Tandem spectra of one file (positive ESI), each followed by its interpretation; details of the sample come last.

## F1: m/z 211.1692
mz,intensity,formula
211.1692,572,precursor
194.1613,77,
193.1583,937,C13H21O+ (loss of H2O)
175.1481,455,C13H19+ (loss of 2 H2O)
165.1640,75,C12H21+ (loss of CH2O2)
151.1479,181,C11H19+ (loss of C2H4O2)
151.1118,162,C10H15O+ (loss of C3H8O)
137.0953,275,C9H13O+ (loss of C4H10O)
135.1162,818,C10H15+ (loss of C3H8O2)
133.1012,179,C10H13+ (loss of C3H10O2)
123.1177,98,
123.0788,160,
121.0991,106,
119.0847,177,
109.1001,999,C8H13+
107.0850,93,C8H11+
95.0839,172,
83.0487,106,C5H7O+
Result: The ion is C13H23O2+. Retention 3.4 min.

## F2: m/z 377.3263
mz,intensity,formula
377.3251,421,precursor
249.0390,24,
196.1259,54,
195.1223,999,C8H19O5+
183.2073,24,
177.1104,98,
151.0949,41,C6H15O4+
134.0889,21,
133.0851,325,
127.1471,27,
113.1317,42,C8H17+
107.0690,39,
99.1162,38,
90.0615,27,
89.0591,330,
85.1003,126,C6H13+
Result: Likely formula C21H44O5 ([M+H]+, ion C21H45O5+). Retention 6.6 min.
Chance of each structure for C21H44O5 [M+H]+: 43% 2-[2-[2-(2-tridecoxyethoxy)ethoxy]ethoxy]ethanol, CCCCCCCCCCCCCOCCOCCOCCOCCO | 5% 2-[2-[2-[2-(11-methyldodecoxy)ethoxy]ethoxy]ethoxy]ethanol, CC(C)CCCCCCCCCCOCCOCCOCCOCCO | 52% not listed

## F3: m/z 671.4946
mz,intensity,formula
671.4948,999,precursor
638.3621,100,
637.3608,120,
503.3095,190,
363.2091,140,
353.2160,102,C16H33O8+
309.1923,95,
301.2723,315,C18H37O3+
265.1646,188,
257.2496,247,
221.1404,108,
213.2212,126,C14H29O+
177.1110,487,C8H17O4+
169.1961,116,
133.0851,596,C6H13O3+
131.0687,87,C6H11O3+
89.0587,573,C4H9O2+
85.0990,99,
Result: Likely formula C34H70O12 ([M+H]+, ion C34H71O12+). Retention 6.4 min.
Chance of each structure for C34H70O12 [M+H]+: 45% CCCCCCCCCCCCOCCOCCOCCOCCOCCOCCOCCOCCOCCOCCOCCO | 55% not listed

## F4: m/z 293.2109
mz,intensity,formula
293.2108,525,precursor
276.2047,263,
275.2000,999,C18H27O2+ (loss of H2O)
258.1954,46,
257.1902,87,
191.1454,91,
177.1289,47,
163.1106,69,C11H15O+
149.0954,155,C10H13O+
147.1156,59,C11H15+
137.0958,65,C9H13O+
125.0947,63,C8H13O+
121.1008,57,C9H13+
119.0835,61,
107.0845,96,C8H11+
107.0485,99,C7H7O+
105.0689,60,C8H9+
93.0687,45,C7H9+
Result: The ion is C18H29O3+. Retention 4.7 min.

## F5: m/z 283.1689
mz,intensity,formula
283.1702,350,precursor
190.1281,22,
189.1269,141,C13H17O+ (loss of C6H6O)
147.0806,42,C10H11O+
133.0638,95,C9H9O+
108.0513,116,
107.0484,999,C7H7O+
Result: The ion is C19H23O2+. Retention 4.2 min.
Chance of each structure for C19H24O3 [M+H-H2O]+: 10% Centrolobol, Oc1ccc(CCCCC(O)CCc2ccc(O)cc2)cc1 | 90% not listed

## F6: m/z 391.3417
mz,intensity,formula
391.3419,999,precursor
329.3046,44,C20H41O3+ (loss of C2H6O2)
285.2766,50,C18H37O2+
209.1397,44,
196.1278,44,
195.1223,875,C8H19O5+
183.2105,73,C13H27+
177.1154,157,
151.0990,74,
141.1722,46,
133.0855,391,
127.1457,84,
113.1313,138,C8H17+
107.0692,84,C4H11O3+
99.1164,95,C7H15+
89.0588,816,
85.0994,113,
83.0831,44,
Result: Likely formula C22H46O5 ([M+H]+, ion C22H47O5+). Retention 7.2 min.
Chance of each structure for C22H46O5 [M+H]+: 48% 2-[2-[2-(2-tetradecoxyethoxy)ethoxy]ethoxy]ethanol, CCCCCCCCCCCCCCOCCOCCOCCOCCO | 52% not listed

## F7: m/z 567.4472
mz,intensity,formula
567.4471,967,precursor
533.3182,97,
371.2300,299,
367.2333,148,
329.3048,341,C20H41O3+
327.1962,153,
310.2801,126,
309.2746,369,
309.1884,115,C14H29O7+
285.2787,282,C18H37O2+
283.1759,164,
221.1384,249,C10H21O5+
197.2278,157,
177.1114,644,C8H17O4+
133.0852,999,C6H13O3+
89.0586,924,C4H9O2+
85.0994,206,
83.0844,123,C6H11+
Result: Likely formula C30H62O9 ([M+H]+, ion C30H63O9+). Likely class: Organooxygen compounds. Retention 7.1 min.
Chance of each structure for C30H62O9 [M+H]+: 49% CCCCCCCCCCCCCCOCCOCCOCCOCCOCCOCCOCCOCCO | 51% not listed

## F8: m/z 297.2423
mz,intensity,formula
297.2401,126,precursor
280.2336,203,
279.2302,999,C18H31O2+ (loss of H2O)
278.2216,137,C18H30O2+•
277.2148,81,
261.2224,131,
169.1242,265,
147.1180,78,
137.1307,103,
135.1156,102,C10H15+
127.1115,92,C8H15O+
123.1160,136,C9H15+
121.1008,99,C9H13+
109.1024,85,
99.0787,112,
95.0853,143,C7H11+
86.0616,122,
81.0690,102,C6H9+
Result: The ion is C18H33O3+. Retention 6.2 min.

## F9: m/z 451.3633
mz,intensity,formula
451.3630,650,precursor
417.2411,68,
301.2717,79,C18H37O3+
284.1779,56,
283.1750,570,C12H27O7+
257.2476,184,
221.1406,172,
213.2198,93,C14H29O+
195.1240,58,
177.1116,550,
169.1924,78,
155.1010,121,
133.0847,980,
113.1315,110,C8H17+
102.0663,88,
99.1150,89,
89.0586,999,
85.1010,118,C6H13+
Result: Likely formula C24H50O7 ([M+H]+, ion C24H51O7+). Retention 6.5 min.
Chance of each structure for C24H50O7 [M+H]+: 46% Hexaethylene glycol monododecyl ether, CCCCCCCCCCCCOCCOCCOCCOCCOCCOCCO | 54% not listed

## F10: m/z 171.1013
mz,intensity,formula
171.1016,161,precursor
153.0930,42,
135.0800,47,C9H11O+ (loss of 2 H2O)
125.0947,745,C8H13O+ (loss of CH2O2)
108.0881,30,
107.0849,123,C8H11+ (loss of CH2O2 + H2O)
101.0578,37,
97.1004,999,C7H13+ (loss of C2H2O3)
93.0690,35,
85.0647,38,
83.0848,377,C6H11+ (loss of C3H4O3)
79.0540,38,
Result: The ion is C9H15O3+. Retention 2.9 min.

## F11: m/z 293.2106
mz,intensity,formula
293.2076,424,precursor
277.1650,75,
276.2032,184,
275.1994,999,C18H27O2+ (loss of H2O)
274.1897,77,
257.1886,67,C18H25O+ (loss of 2 H2O)
247.2121,69,
171.1013,97,C9H15O3+
163.1108,101,C11H15O+
161.1306,75,
135.0794,69,C9H11O+
133.1009,110,C10H13+
131.0855,67,C10H11+
121.0629,78,
119.0777,85,
107.0847,187,C8H11+
105.0692,124,C8H9+
95.0494,80,C6H7O+
Result: The ion is C18H29O3+. Retention 3.8 min.

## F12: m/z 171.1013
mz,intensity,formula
171.1006,999,precursor
153.0905,35,C9H13O2+ (loss of H2O)
143.0717,43,
135.0828,92,
129.0502,37,
125.0938,166,
117.0666,44,
115.0390,136,C5H7O3+ (loss of C4H8)
111.0425,258,
109.1018,57,
107.0849,393,C8H11+ (loss of CH2O2 + H2O)
101.0227,323,C4H5O3+ (loss of C5H10)
99.0433,251,C5H7O2+ (loss of C4H8O)
97.1097,46,
93.0690,182,C7H9+ (loss of C2H6O3)
85.0647,75,C5H9O+ (loss of C4H6O2)
81.0688,74,C6H9+ (loss of C3H6O3)
79.0526,42,
Result: Likely formula C9H14O3 ([M+H]+, ion C9H15O3+). Retention 3.9 min.

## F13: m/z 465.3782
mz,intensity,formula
465.3788,674,precursor
431.2434,89,
315.2912,69,
284.1778,125,
283.1744,999,C12H27O7+
271.2629,81,C17H35O2+
252.1667,39,
239.1487,79,C10H23O6+
221.1390,53,
195.1240,66,
183.2112,106,
177.1104,375,
133.0849,701,
127.1465,54,
113.1315,92,C8H17+
99.1145,61,
89.0589,526,
85.1004,88,C6H13+
Result: Likely formula C25H52O7 ([M+H]+, ion C25H53O7+). Retention 6.6 min.
Chance of each structure for C25H52O7 [M+H]+: 34% CCCCCCCCCCCCCOCCOCCOCCOCCOCCOCCO | 13% CC(C)CCCCCCCCCCOCCOCCOCCOCCOCCOCCO | 53% not listed

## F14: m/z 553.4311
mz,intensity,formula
553.4302,999,precursor
519.2972,151,
372.2306,140,
371.2277,670,
327.2007,82,C14H31O8+
315.2900,151,
283.1745,64,C12H27O7+
271.2646,131,
265.1666,72,
221.1382,191,C10H21O5+
183.2115,194,
177.1117,585,C8H17O4+
133.0852,968,C6H13O3+
127.1462,88,
113.1309,93,
99.1156,86,C7H15+
89.0587,728,C4H9O2+
85.1009,97,C6H13+
Result: Likely formula C29H60O9 ([M+H]+, ion C29H61O9+). Retention 6.5 min.
Chance of each structure for C29H60O9 [M+H]+: 36% CCCCCCCCCCCCCOCCOCCOCCOCCOCCOCCOCCOCCO | 5% CC(C)CCCCCCCCCCOCCOCCOCCOCCOCCOCCOCCOCCO | 59% not listed

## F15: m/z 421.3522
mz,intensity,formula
421.3526,538,precursor
387.2178,35,
315.2926,25,
271.2621,45,C17H35O2+
240.1521,80,
239.1486,999,C10H23O6+
205.0133,29,
195.1224,61,C8H19O5+
183.2100,105,C13H27+
177.1122,224,
151.0935,57,
134.0880,27,
133.0849,530,
127.1476,44,C9H19+
99.1156,42,C7H15+
97.0993,25,
89.0585,480,
85.0992,92,
Result: Likely formula C23H48O6 ([M+H]+, ion C23H49O6+). Retention 6.7 min.
Chance of each structure for C23H48O6 [M+H]+: 46% 2-[2-[2-[2-(2-tridecoxyethoxy)ethoxy]ethoxy]ethoxy]ethanol, CCCCCCCCCCCCCOCCOCCOCCOCCOCCO | 4% CC(C)CC(C)CC(C)CC(C)COCCOCCOCCOCCOCCO | 3% CC(C)CC(C)CCCC(C)CCOCCOCCOCCOCCOCCO | 47% not listed

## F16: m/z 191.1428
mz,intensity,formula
191.1429,568,precursor
180.0929,42,
175.1473,63,
173.1320,101,C13H17+ (loss of H2O)
158.1077,23,
150.1373,22,
149.1301,174,
137.0947,238,C9H13O+ (loss of C4H6)
135.1171,88,C10H15+ (loss of C3H4O)
135.0767,49,
134.1026,34,
133.1007,999,C10H13+ (loss of C3H6O)
123.0780,24,
121.1012,70,C9H13+ (loss of C4H6O)
119.0855,25,
115.0532,25,
109.0987,34,
107.0831,58,
Result: The ion is C13H19O+. Retention 3.4 min.
Chance of each structure: 8% CC1=CC(=O)CC(C)(C)C1C=CC(C)O as [M+H-H2O]+ | 5% 4-(2,6,6-Trimethylcyclohexa-1,3-dienyl)but-3-en-2-one, CC(=O)C=CC1=C(C)C=CCC1(C)C as [M+H]+ | 4% CC(=O)C=CC1C(C)=CCC(O)C1(C)C as [M+H-H2O]+ | 3% Megastigmatrienone, C=CC=CC1C(C)=CC(=O)CC1(C)C as [M+H]+ | 80% not listed

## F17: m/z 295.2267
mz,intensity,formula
295.2274,63,precursor
278.2196,265,
277.2159,999,C18H29O2+ (loss of H2O)
259.2042,47,C18H27O+ (loss of 2 H2O)
235.1701,47,
180.1456,147,
179.1430,806,C12H19O+
161.1326,46,C12H17+
151.1122,76,
149.1320,76,C11H17+
135.1163,171,C10H15+
133.0997,51,C10H13+
121.1002,127,C9H13+
107.0843,67,C8H11+
99.0794,224,C6H11O+
95.0842,60,C7H11+
93.0690,86,C7H9+
81.0691,72,C6H9+
Result: [M+H]+ of FA 18:3;O, C18H30O3; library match, given at the level the spectrum supports. Retention 5.9 min.

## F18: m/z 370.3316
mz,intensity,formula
370.3322,999,precursor
352.3213,43,
310.2851,15,
309.2788,100,
279.1171,24,
107.0881,29,
106.0856,662,C4H12NO2+
88.0748,153,C4H10NO+
Result: Tentative: FA 18:1 amide of diethanolamine (C22H43NO3, [M+H]+). Retention 6.6 min.

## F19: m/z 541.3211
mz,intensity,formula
539.2789,102,
538.3288,68,
538.2534,73,
524.3163,162,
523.3115,504,
392.2433,58,
371.2245,67,C16H35O9+
347.2049,93,C17H31O7+
303.1798,117,C15H27O6+
260.1560,56,
259.1509,114,
232.1291,95,
221.1324,66,C17H17+
216.1329,212,
215.1268,999,C11H19O4+
151.0609,58,
133.0854,193,C6H13O3+
89.0594,126,C4H9O2+
Result: Likely formula C25H48O12 ([M+H]+, ion C25H49O12+). Retention 3.7 min.
Chance of each structure for C25H48O12 [M+H]+: 19% O=C(O)CCCCCCCC(=O)OCCOCCOCCOCCOCCOCCOCCOCCO (in silico) | 81% not listed

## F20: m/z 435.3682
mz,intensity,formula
435.3672,999,precursor
415.3564,99,
401.2318,85,
329.2985,83,
285.2740,214,
241.2517,83,C16H33O+
240.1440,73,
239.1474,471,C10H23O6+
195.1229,134,
183.2099,101,C13H27+
177.1110,216,
133.0852,931,
127.1510,67,
119.0857,56,C9H11+
113.1314,137,C8H17+
99.1162,154,C7H15+
89.0590,767,
85.0998,260,C6H13+
Result: Likely formula C24H50O6 ([M+H]+, ion C24H51O6+). Likely class: Organooxygen compounds. Retention 7.2 min.
Chance of each structure for C24H50O6 [M+H]+: 47% CCCCCCCCCCCCCCOCCOCCOCCOCCOCCO | 53% not listed

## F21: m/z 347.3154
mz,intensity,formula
347.3123,274,precursor
339.1926,103,
307.1881,99,
257.0096,133,
247.0334,171,
227.2377,103,
189.0717,154,
188.9273,133,
187.1703,103,
152.1301,99,
152.0450,96,
151.0950,883,C6H15O4+
133.0850,215,
125.1291,116,
107.0722,133,
99.1146,198,
89.0595,999,
85.1006,226,C6H13+
Result: Likely formula C20H42O4 ([M+H]+, ion C20H43O4+). Retention 7.2 min.
Chance of each structure for C20H42O4 [M+H]+: 38% 2-[2-(2-tetradecoxyethoxy)ethoxy]ethanol, CCCCCCCCCCCCCCOCCOCCOCCO | 3% 2-[2-(2-tetradecan-5-yloxyethoxy)ethoxy]ethanol, CCCCCCCCCC(CCCC)OCCOCCOCCO | 59% not listed

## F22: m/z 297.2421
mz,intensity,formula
297.2420,409,precursor
295.2254,243,
281.2138,121,
280.2369,274,
279.2306,999,C18H31O2+ (loss of H2O)
278.2218,276,C18H30O2+•
277.2182,374,
261.2227,116,
171.0996,120,
139.1106,128,C9H15O+
135.1174,156,
121.1009,135,C9H13+
109.1015,114,C8H13+
107.0843,184,C8H11+
97.0992,205,
95.0849,288,C7H11+
93.0687,163,C7H9+
81.0694,312,C6H9+
Result: The ion is C18H33O3+. Retention 5.1 min.
